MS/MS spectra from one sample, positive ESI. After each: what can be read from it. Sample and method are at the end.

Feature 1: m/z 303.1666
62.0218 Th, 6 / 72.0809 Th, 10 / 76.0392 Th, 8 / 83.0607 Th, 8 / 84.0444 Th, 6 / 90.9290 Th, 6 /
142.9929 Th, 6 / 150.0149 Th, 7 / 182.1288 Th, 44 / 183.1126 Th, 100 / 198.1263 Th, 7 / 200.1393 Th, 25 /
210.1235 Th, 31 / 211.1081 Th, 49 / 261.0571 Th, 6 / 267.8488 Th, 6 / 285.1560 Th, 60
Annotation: Likely formula C12H22N4O5 ([M+H]+, ion C12H23N4O5+). Retention 5.2 min.
Ranked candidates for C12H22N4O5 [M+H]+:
  0.12 Gln-Val-Gly, CC(C)C(NC(=O)C(N)CCC(N)=O)C(=O)NCC(=O)O
  0.88 something else
Assigned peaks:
  285.1560 C12H21N4O4+ loss of H2O
  211.1081 C10H15N2O3+ loss of C2H8N2O2
  210.1235 C10H16N3O2+ loss of C2H7NO3
  200.1393 C9H18N3O2+
  183.1126 C9H15N2O2+
  182.1288 C9H16N3O+
  84.0444 C4H6NO+
  83.0607 C4H7N2+
  76.0392 C2H6NO2+
  72.0809 C4H10N+

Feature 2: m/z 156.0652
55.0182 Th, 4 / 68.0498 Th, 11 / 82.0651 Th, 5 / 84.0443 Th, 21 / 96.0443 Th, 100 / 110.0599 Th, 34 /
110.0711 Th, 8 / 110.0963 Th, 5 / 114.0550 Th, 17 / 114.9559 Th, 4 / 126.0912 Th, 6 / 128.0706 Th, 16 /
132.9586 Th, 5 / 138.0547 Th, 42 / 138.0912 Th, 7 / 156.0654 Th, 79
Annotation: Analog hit: N-acetyl-dl-glutamic acid | CC(O)=NC(CCC(=O)O)C(=O)O | [M+H]+ | delta -34.0055 | -H2O2. (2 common, 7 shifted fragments) Formula C7H9NO3, [M+H]+. Treat the relationship as a lead only. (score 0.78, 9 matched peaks). Retention 5.3 min.
Assigned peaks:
  156.0654 precursor
  138.0547 C7H8NO2+ loss of H2O
  128.0706 C6H10NO2+ loss of CO
  114.0550 C5H8NO2+ loss of C2H2O
  110.0599 C6H8NO+ loss of CH2O2
  96.0443 C5H6NO+ loss of C2H4O2
  84.0443 C4H6NO+ loss of C3H4O2
  68.0498 C4H6N+ loss of C3H4O3

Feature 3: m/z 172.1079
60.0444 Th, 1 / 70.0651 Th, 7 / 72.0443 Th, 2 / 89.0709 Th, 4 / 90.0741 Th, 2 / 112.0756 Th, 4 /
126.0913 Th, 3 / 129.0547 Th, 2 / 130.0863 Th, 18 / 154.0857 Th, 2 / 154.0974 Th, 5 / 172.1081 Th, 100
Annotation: Likely formula C7H13N3O2 ([M+H]+, ion C7H14N3O2+). Retention 5.4 min.
Ranked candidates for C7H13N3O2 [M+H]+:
  0.25 2-(1-carbamimidoylpyrrolidin-2-yl)acetic acid, N=C(N)N1CCCC1CC(=O)O
  0.75 something else
Assigned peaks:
  172.1081 precursor
  154.0974 C7H12N3O+ loss of H2O
  130.0863 C6H12NO2+ loss of CH2N2
  112.0756 C6H10NO+ loss of CH4N2O
  89.0709 C3H9N2O+ loss of C4H5NO
  72.0443 C3H6NO+
  70.0651 C4H8N+
  60.0444 C2H6NO+

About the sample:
Species: Homo sapiens
Sample metadata: treatment: omnivore diet; method: LC-MS/MS positive, data-dependent MS2 setting IE1; material: stool; extract: wet
Study: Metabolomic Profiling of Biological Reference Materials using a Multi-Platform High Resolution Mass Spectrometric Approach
